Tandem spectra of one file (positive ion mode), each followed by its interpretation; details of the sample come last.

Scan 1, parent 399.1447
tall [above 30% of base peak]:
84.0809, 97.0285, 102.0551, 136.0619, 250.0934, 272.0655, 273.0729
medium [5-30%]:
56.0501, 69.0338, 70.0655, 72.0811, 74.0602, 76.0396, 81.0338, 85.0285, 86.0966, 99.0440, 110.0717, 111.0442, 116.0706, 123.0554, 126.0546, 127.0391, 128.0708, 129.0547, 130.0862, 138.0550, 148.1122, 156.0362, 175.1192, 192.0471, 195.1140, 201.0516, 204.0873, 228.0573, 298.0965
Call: [M]+ of C15H23N6O5S: S-adenosyl-L-methionine, C[S+](CCC(N)C(=O)O)CC1OC(n2cnc3c(N)ncnc32)C(O)C1O, or an isomer much like it. Class: 5'-deoxyribonucleosides. It comes off at 15 s.
Chance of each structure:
  S-adenosyl-L-methionine, C[S+](CCC(N)C(=O)O)CC1OC(n2cnc3c(N)ncnc32)C(O)C1O as [M]+, p=0.44
  C[S+](CCC(N)C(=O)O)C(O)C1OC(n2cnc3c(N)ncnc32)CC1O as [M]+, p=0.04
  CC(C(N)C(=O)[O-])[S+](C)CC1OC(n2cnc3c(N)ncnc32)C(O)C1O as [M]+, p=0.04
  none of these, p=0.48
Peaks:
  56.0501 C3H6N+
  69.0338 C4H5O+
  70.0655 C4H8N+
  72.0811 C4H10N+
  74.0602 C3H8NO+
  76.0396 C2H6NO2+
  81.0338 C5H5O+
  84.0809 C5H10N+
  85.0285 C4H5O2+
  86.0966 C5H12N+
  97.0285 C5H5O2+
  99.0440 C5H7O2+
  102.0551 C4H8NO2+
  110.0717 C5H8N3+
  111.0442 C6H7O2+
  116.0706 C5H10NO2+
  123.0554 C6H7N2O+
  126.0546 C6H8NO2+
  127.0391 C6H7O3+
  128.0708 C6H10NO2+
  129.0547 C6H9O3+
  130.0862 C6H12NO2+
  136.0619 C5H6N5+
  138.0550 C7H8NO2+
  148.1122 C10H14N+
  175.1192 C6H15N4O2+
  192.0471 C10H10NOS+
  228.0573 C9H12N2O3S+•
  250.0934 C10H12N5O3+
  298.0965 C11H16N5O3S+

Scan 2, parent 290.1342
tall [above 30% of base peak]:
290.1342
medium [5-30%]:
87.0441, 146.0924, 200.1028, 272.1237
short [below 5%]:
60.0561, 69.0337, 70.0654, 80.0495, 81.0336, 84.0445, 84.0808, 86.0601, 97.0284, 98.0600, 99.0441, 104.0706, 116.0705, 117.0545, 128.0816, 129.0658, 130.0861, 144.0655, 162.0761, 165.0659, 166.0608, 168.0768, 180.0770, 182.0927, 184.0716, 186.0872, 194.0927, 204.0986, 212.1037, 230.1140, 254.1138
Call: Composition C11H20N3O6+; not identified further. It comes off at 16 s.
Peaks:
  70.0654 C4H8N+
  80.0495 C5H6N+
  81.0336 C5H5O+
  84.0445 C4H6NO+
  84.0808 C5H10N+
  86.0601 C4H8NO+
  87.0441 C4H7O2+
  97.0284 C5H5O2+
  98.0600 C5H8NO+
  99.0441 C5H7O2+
  104.0706 C4H10NO2+
  116.0705 C5H10NO2+
  128.0816 C5H10N3O+
  129.0658 C5H9N2O2+
  130.0861 C6H12NO2+
  144.0655 C6H10NO3+
  146.0924 C5H12N3O2+
  168.0768 C7H10N3O2+
  180.0770 C8H10N3O2+
  182.0927 C8H12N3O2+
  184.0716 C7H10N3O3+
  186.0872 C7H12N3O3+
  194.0927 C9H12N3O2+ (loss of C2H8O4)
  200.1028 C8H14N3O3+ (loss of C3H6O3)
  204.0986 C7H14N3O4+ (loss of C4H6O2)
  212.1037 C9H14N3O3+ (loss of C2H6O3)
  254.1138 C11H16N3O4+ (loss of 2 H2O)
  272.1237 C11H18N3O5+ (loss of H2O)
  290.1342 precursor

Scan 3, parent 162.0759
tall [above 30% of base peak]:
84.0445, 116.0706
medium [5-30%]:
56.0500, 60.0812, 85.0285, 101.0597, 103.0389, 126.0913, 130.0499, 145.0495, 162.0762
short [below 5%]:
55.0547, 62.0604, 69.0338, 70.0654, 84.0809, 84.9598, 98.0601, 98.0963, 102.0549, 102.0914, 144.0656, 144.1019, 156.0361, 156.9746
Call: Formula C6H11NO4, ion [M+H]+. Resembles Glutamic acid gamma methyl ester (COC(=O)CCC(N)C(=O)O) but not peak for peak; possibly an isomer. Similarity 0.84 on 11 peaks. It comes off at 18 s.
Peaks:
  56.0500 C3H6N+
  84.0445 C4H6NO+ (loss of C2H6O3)
  85.0285 C4H5O2+ (loss of C2H7NO2)
  98.0601 C5H8NO+ (loss of CH2O2 + H2O)
  102.0549 C4H8NO2+ (loss of C2H4O2)
  103.0389 C4H7O3+ (loss of C2H5NO)
  116.0706 C5H10NO2+ (loss of CH2O2)
  130.0499 C5H8NO3+ (loss of CH4O)
  144.0656 C6H10NO3+ (loss of H2O)
  145.0495 C6H9O4+ (loss of NH3)
  162.0762 precursor

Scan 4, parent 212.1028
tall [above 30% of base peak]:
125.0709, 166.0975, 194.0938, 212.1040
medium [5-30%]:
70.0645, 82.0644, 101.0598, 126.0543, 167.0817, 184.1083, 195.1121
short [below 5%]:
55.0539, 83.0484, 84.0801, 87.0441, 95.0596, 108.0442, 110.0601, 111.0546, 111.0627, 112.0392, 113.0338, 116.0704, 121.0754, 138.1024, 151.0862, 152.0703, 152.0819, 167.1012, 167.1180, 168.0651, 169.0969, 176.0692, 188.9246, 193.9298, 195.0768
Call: Composition C9H14N3O3+; not identified further. It comes off at 22 s.
Peaks:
  55.0539 C4H7+
  70.0645 C4H8N+
  82.0644 C5H8N+
  83.0484 C5H7O+
  84.0801 C5H10N+
  87.0441 C4H7O2+
  101.0598 C5H9O2+
  108.0442 C6H6NO+
  110.0601 C6H8NO+
  112.0392 C5H6NO2+
  116.0704 C5H10NO2+ (loss of C4H4N2O)
  125.0709 C6H9N2O+ (loss of C3H5NO2)
  126.0543 C6H8NO2+ (loss of C3H6N2O)
  138.1024 C7H12N3+ (loss of C2H2O3)
  152.0703 C8H10NO2+ (loss of CH4N2O)
  152.0819 C7H10N3O+ (loss of C2H4O2)
  166.0975 C8H12N3O+ (loss of CH2O2)
  167.0817 C8H11N2O2+ (loss of CH3NO)
  168.0651 C8H10NO3+ (loss of CH4N2)
  169.0969 C8H13N2O2+ (loss of HNCO)
  184.1083 C8H14N3O2+ (loss of CO)
  195.0768 C9H11N2O3+ (loss of NH3)
  212.1040 precursor

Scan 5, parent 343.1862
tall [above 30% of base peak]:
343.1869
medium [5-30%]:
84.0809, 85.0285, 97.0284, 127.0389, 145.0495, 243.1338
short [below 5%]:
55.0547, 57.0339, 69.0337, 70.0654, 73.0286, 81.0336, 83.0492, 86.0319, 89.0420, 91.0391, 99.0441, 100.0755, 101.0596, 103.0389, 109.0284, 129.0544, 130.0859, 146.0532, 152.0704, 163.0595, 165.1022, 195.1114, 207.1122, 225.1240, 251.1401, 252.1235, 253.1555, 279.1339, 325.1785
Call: Ion formula probably C16H27N2O6+. It comes off at 24 s.
Peaks:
  55.0547 C4H7+
  69.0337 C4H5O+
  70.0654 C4H8N+
  81.0336 C5H5O+
  83.0492 C5H7O+
  84.0809 C5H10N+
  85.0285 C4H5O2+
  97.0284 C5H5O2+
  99.0441 C5H7O2+
  101.0596 C5H9O2+
  109.0284 C6H5O2+
  127.0389 C6H7O3+
  145.0495 C6H9O4+
  152.0704 C8H10NO2+
  163.0595 C6H11O5+
  165.1022 C9H13N2O+
  207.1122 C11H15N2O2+
  243.1338 C11H19N2O4+
  252.1235 C13H18NO4+ (loss of C3H9NO2)
  279.1339 C14H19N2O4+ (loss of C2H8O2)
  343.1869 precursor

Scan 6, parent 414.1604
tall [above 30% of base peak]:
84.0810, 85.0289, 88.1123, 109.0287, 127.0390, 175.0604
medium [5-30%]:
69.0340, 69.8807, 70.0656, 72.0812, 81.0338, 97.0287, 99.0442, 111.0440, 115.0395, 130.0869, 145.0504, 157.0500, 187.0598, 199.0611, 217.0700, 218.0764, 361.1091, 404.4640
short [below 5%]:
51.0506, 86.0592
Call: Composition C15H28NO12+; not identified further. It comes off at 26 s.
Peaks:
  69.0340 C4H5O+
  81.0338 C5H5O+
  85.0289 C4H5O2+
  97.0287 C5H5O2+
  99.0442 C5H7O2+
  109.0287 C6H5O2+
  111.0440 C6H7O2+
  115.0395 C5H7O3+
  127.0390 C6H7O3+
  145.0504 C6H9O4+
  157.0500 C7H9O4+
  175.0604 C7H11O5+
  187.0598 C8H11O5+
  199.0611 C9H11O5+
  217.0700 C9H13O6+

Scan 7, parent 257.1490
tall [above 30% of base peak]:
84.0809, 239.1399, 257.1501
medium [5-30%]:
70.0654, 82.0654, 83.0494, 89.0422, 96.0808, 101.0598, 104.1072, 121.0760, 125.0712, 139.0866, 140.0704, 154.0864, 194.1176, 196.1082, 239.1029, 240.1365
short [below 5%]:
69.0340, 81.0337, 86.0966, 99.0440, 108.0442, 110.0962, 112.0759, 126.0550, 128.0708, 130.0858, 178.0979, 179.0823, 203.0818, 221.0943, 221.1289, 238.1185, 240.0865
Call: Ion formula probably C12H21N2O4+. It comes off at 27 s.
Peaks:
  69.0340 C4H5O+
  70.0654 C4H8N+
  81.0337 C5H5O+
  82.0654 C5H8N+
  83.0494 C5H7O+
  84.0809 C5H10N+
  86.0966 C5H12N+
  96.0808 C6H10N+
  99.0440 C5H7O2+
  101.0598 C5H9O2+
  104.1072 C5H14NO+
  108.0442 C6H6NO+
  110.0962 C7H12N+
  112.0759 C6H10NO+
  121.0760 C7H9N2+
  125.0712 C6H9N2O+
  126.0550 C6H8NO2+
  128.0708 C6H10NO2+
  130.0858 C6H12NO2+
  139.0866 C7H11N2O+
  140.0704 C7H10NO2+
  154.0864 C8H12NO2+
  179.0823 C9H11N2O2+ (loss of C3H10O2)
  194.1176 C11H16NO2+ (loss of CH5NO2)
  221.1289 C12H17N2O2+ (loss of 2 H2O)
  239.1399 C12H19N2O3+ (loss of H2O)
  257.1501 precursor

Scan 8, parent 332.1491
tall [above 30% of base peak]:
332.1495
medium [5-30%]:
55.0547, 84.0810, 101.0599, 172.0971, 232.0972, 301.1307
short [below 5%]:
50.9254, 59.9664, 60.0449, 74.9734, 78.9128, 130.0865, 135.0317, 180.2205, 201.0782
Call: Ion formula probably C18H22NO5+. It comes off at 32 s.
Peaks:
  55.0547 C4H7+
  60.0449 C2H6NO+
  84.0810 C5H10N+
  101.0599 C5H9O2+
  130.0865 C6H12NO2+
  172.0971 C8H14NO3+
  201.0782 C12H11NO2+•
  232.0972 C13H14NO3+
  301.1307 C17H19NO4+•
  332.1495 precursor

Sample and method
Sample origin: Rattus norvegicus
Acquired on: Q Exactive
Study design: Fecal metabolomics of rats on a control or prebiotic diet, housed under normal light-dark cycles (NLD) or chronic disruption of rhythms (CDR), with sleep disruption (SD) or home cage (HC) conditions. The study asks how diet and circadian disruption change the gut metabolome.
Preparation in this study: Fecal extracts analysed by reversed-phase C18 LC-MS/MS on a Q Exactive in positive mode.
Material: feces
Treatment: prebiotic diet
Project: ONR Primary - Rat - fecal
